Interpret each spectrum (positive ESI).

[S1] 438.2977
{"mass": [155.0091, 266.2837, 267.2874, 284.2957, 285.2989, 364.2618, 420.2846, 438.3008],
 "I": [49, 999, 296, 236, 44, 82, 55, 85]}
Ion C21H45NO6P+, likely [M+H]+ of C21H44NO6P; structure open. Likely class: Glycerophospholipids. RT = 398 s.
Peak assignments: 155.0091 = C3H8O5P+; 266.2837 = C18H36N+; 420.2846 = C21H43NO5P+ (H2O lost); 438.3008 = C21H45NO6P+ precursor

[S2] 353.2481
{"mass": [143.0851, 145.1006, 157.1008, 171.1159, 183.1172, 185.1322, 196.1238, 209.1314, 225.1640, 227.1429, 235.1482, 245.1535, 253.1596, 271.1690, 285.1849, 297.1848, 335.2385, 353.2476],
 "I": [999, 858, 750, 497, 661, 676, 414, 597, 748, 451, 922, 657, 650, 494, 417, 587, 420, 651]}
Ion formula C24H33O2+; adduct and structure open. Likely class: Steroids and steroid derivatives. Possibly formed in the source. RT = 294 s.
Peak assignments: 143.0851 = C11H11+; 145.1006 = C11H13+; 157.1008 = C12H13+; 171.1159 = C13H15+; 185.1322 = C14H17+; 196.1238 = C15H16+•; 209.1314 = C16H17+; 227.1429 = C16H19O+; 235.1482 = C18H19+; 245.1535 = C16H21O2+; 271.1690 = C18H23O2+ (C6H10 lost); 285.1849 = C19H25O2+ (C5H8 lost); 297.1848 = C20H25O2+ (C4H8 lost); 353.2476 = C24H33O2+ precursor

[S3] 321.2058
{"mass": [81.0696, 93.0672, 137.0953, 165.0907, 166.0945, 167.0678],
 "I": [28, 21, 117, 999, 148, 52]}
Neutral formula C19H28O4 ([M+H]+); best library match 5'-Carboxy-alpha-chromanol, SMILES Cc1c(C)c2c(c(C)c1O)CCC(C)(CCCC(C)C(=O)O)O2. Class: Organoheterocyclic compounds / Benzopyrans. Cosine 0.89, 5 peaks. RT = 281 s.
Peak assignments: 81.0696 = C6H9+; 137.0953 = C9H13O+; 165.0907 = C10H13O2+

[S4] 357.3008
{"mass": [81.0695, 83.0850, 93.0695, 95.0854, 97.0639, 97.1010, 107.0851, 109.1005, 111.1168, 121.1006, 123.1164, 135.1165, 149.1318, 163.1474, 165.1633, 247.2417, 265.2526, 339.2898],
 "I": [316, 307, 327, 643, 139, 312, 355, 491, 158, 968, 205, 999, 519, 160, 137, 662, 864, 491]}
Lipid MG 18:1 (C21H40O4, [M+H]+), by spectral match. Class: monoacylglycerol. RT = 486 s.
Peak assignments: 81.0695 = C6H9+; 83.0850 = C6H11+; 93.0695 = C7H9+; 95.0854 = C7H11+; 97.0639 = C6H9O+; 97.1010 = C7H13+; 107.0851 = C8H11+; 109.1005 = C8H13+; 111.1168 = C8H15+; 121.1006 = C9H13+; 123.1164 = C9H15+; 135.1165 = C10H15+; 149.1318 = C11H17+; 163.1474 = C12H19+; 165.1633 = C12H21+; 247.2417 = C18H31+; 265.2526 = C18H33O+ (C3H8O3 lost)

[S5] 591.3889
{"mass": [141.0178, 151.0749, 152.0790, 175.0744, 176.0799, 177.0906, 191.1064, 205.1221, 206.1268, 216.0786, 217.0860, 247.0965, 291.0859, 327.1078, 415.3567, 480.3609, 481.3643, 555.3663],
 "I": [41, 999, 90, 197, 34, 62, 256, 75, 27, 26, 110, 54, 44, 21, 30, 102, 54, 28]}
Ion formula C34H55O8+; adduct and structure open. Likely class: Prenol lipids. RT = 434 s.
Peak assignments: 141.0178 = C6H5O4+; 151.0749 = C9H11O2+; 175.0744 = C11H11O2+; 177.0906 = C11H13O2+; 191.1064 = C12H15O2+; 205.1221 = C13H17O2+; 217.0860 = C13H13O3+; 247.0965 = C14H15O4+; 291.0859 = C15H15O6+; 481.3643 = C32H49O3+

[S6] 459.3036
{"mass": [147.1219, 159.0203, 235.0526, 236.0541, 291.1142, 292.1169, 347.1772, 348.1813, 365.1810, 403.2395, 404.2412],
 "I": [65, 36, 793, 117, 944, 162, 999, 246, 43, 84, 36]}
Ion C28H44O3P+, likely [M+H]+ of C28H43O3P; structure open. Likely class: Benzene and substituted derivatives. RT = 564 s.
Ranked candidates for C28H43O3P [M+H]+: bis(2,4-ditert-butylphenyl) hydrogen phosphite, CC(C)(C)c1ccc(OP(O)Oc2ccc(C(C)(C)C)cc2C(C)(C)C)c(C(C)(C)C)c1 (0.49); bis(3,5-ditert-butylphenyl) hydrogen phosphite, CC(C)(C)c1cc(OP(O)Oc2cc(C(C)(C)C)cc(C(C)(C)C)c2)cc(C(C)(C)C)c1 (0.03); bis(3,4-ditert-butylphenyl) hydrogen phosphite, CC(C)(C)c1ccc(OP(O)Oc2ccc(C(C)(C)C)c(C(C)(C)C)c2)cc1C(C)(C)C (0.03); something else (0.45)
Peak assignments: 291.1142 = C16H20O3P+; 347.1772 = C20H28O3P+; 403.2395 = C24H36O3P+ (C4H8 lost)

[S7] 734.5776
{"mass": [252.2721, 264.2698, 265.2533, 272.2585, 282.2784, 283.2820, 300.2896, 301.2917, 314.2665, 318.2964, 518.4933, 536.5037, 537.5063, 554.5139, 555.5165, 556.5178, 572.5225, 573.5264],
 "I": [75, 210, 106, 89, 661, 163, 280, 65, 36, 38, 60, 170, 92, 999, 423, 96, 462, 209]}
Ion C40H80NO10+, likely [M+H]+ of C40H79NO10; structure open. Likely class: Sphingolipids. RT = 564 s.
Peak assignments: 272.2585 = C16H34NO2+; 282.2784 = C18H36NO+; 300.2896 = C18H38NO2+; 536.5037 = C34H66NO3+; 554.5139 = C34H68NO4+; 572.5225 = C34H70NO5+

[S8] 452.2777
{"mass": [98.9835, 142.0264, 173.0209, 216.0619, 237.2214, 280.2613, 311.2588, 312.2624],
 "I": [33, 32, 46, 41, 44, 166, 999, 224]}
Level 3: LPE 16:1 | C21H42NO7P | [M+H]+. Double-bond position and branching are not determined. RT = 363 s.
Peak assignments: 173.0209 = C3H10O6P+; 216.0619 = C5H15NO6P+; 237.2214 = C16H29O+; 280.2613 = C18H34NO+

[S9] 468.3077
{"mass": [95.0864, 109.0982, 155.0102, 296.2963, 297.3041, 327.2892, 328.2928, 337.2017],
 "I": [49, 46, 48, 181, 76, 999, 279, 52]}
LPE 17:0, C22H46NO7P, [M+H]+; lysophosphatidylethanolamine by its class-specific fragments. RT = 405 s.
Peak assignments: 155.0102 = C3H8O5P+; 327.2892 = C20H39O3+

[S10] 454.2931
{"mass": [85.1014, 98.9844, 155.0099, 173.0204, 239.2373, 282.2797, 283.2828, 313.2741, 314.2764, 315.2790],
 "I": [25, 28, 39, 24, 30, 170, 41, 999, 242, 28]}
Level 3: LPE 16:0 | C21H44NO7P | [M+H]+. RT = 387 s

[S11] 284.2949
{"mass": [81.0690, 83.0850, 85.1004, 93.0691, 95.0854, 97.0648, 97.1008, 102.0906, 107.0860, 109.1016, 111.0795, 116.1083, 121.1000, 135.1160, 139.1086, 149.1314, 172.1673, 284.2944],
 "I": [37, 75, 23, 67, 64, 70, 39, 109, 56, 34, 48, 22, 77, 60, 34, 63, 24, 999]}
Ion C18H38NO+, likely [M+H]+ of C18H37NO; structure open. RT = 512 s.
Peak assignments: 81.0690 = C6H9+; 83.0850 = C6H11+; 85.1004 = C6H13+; 93.0691 = C7H9+; 95.0854 = C7H11+; 97.0648 = C6H9O+; 97.1008 = C7H13+; 102.0906 = C5H12NO+; 107.0860 = C8H11+; 109.1016 = C8H13+; 111.0795 = C7H11O+; 121.1000 = C9H13+; 135.1160 = C10H15+; 149.1314 = C11H17+; 284.2944 = C18H38NO+ precursor

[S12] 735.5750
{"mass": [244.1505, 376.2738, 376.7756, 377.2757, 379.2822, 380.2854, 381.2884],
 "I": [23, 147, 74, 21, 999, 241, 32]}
Ion formula C42H80NaO8+; adduct and structure open. Likely class: Glycerolipids. RT = 488 s

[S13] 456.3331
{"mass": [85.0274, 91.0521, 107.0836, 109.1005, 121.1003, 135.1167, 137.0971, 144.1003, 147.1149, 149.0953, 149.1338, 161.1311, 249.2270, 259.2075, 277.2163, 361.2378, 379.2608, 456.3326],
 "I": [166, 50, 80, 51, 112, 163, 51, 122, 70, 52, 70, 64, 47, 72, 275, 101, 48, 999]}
Lipid: CAR 18:2;O2 (C25H45NO6, [M+H]+). RT = 328 s.
Peak assignments: 85.0274 = C4H5O2+; 109.1005 = C8H13+; 121.1003 = C9H13+; 135.1167 = C10H15+; 149.0953 = C10H13O+; 161.1311 = C12H17+; 277.2163 = C18H29O2+; 456.3326 = C25H46NO6+ precursor

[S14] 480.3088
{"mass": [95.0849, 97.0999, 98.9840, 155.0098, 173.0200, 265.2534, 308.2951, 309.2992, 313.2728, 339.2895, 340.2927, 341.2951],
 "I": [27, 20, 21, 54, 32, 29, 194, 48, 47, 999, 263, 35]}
Fragments are those of a lysophosphatidylethanolamine. Mass fits LPE 18:1, C23H46NO7P, as [M+H]+. The chain is known only by its carbons and double bonds. RT = 397 s.
Peak assignments: 155.0098 = C3H8O5P+; 313.2728 = C19H37O3+; 339.2895 = C21H39O3+

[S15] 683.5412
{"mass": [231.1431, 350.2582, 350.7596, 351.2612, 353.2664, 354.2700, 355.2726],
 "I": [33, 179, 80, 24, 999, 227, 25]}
Ion formula C38H76NaO8+; adduct and structure open. RT = 477 s

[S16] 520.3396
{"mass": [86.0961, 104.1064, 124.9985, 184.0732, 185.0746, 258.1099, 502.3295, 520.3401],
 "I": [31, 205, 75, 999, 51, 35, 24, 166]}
Lipid: LPC 18:2 (C26H50NO7P, [M+H]+). Double-bond position and branching are not determined. RT = 377 s.
Peak assignments: 104.1064 = C5H14NO+; 124.9985 = C2H6O4P+; 184.0732 = C5H15NO4P+; 520.3401 = C26H51NO7P+ precursor

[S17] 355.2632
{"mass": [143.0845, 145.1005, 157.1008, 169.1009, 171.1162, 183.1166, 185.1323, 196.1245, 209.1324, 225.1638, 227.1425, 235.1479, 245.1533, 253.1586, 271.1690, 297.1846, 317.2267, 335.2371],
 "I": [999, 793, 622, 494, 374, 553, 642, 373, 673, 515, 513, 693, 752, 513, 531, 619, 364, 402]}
Ion formula C24H35O2+; adduct and structure open. Possibly formed in the source. RT = 293 s.
Peak assignments: 143.0845 = C11H11+; 145.1005 = C11H13+; 157.1008 = C12H13+; 169.1009 = C13H13+; 171.1162 = C13H15+; 183.1166 = C14H15+; 185.1323 = C14H17+; 196.1245 = C15H16+•; 209.1324 = C16H17+; 225.1638 = C17H21+; 227.1425 = C16H19O+; 245.1533 = C16H21O2+; 253.1586 = C18H21O+; 271.1690 = C18H23O2+ (C6H12 lost); 297.1846 = C20H25O2+ (C4H10 lost)

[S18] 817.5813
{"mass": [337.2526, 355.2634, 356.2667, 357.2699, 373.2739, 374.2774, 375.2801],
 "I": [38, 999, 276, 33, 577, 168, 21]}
Ion formula C48H81O10+; adduct and structure open. Likely class: Steroids and steroid derivatives. RT = 313 s.
Ranked candidates for C24H40O5 [2M+H]+: cholic acid, CC(CCC(=O)O)C1CCC2C3C(O)CC4CC(O)CCC4(C)C3CC(O)C12C (0.30); something else (0.70)
Peak assignments: 355.2634 = C24H35O2+; 373.2739 = C24H37O3+

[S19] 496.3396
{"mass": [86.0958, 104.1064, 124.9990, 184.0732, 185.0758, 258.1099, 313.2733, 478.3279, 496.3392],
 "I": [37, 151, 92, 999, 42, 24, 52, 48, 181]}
lysophosphatidylcholine; LPC 16:0; C24H50NO7P; [M+H]+. RT = 389 s.
Peak assignments: 104.1064 = C5H14NO+; 124.9990 = C2H6O4P+; 184.0732 = C5H15NO4P+; 313.2733 = C19H37O3+; 478.3279 = C24H49NO6P+ (H2O lost); 496.3392 = C24H51NO7P+ precursor

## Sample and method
Source: Mus musculus
Mass spectrometer: impact
Preparation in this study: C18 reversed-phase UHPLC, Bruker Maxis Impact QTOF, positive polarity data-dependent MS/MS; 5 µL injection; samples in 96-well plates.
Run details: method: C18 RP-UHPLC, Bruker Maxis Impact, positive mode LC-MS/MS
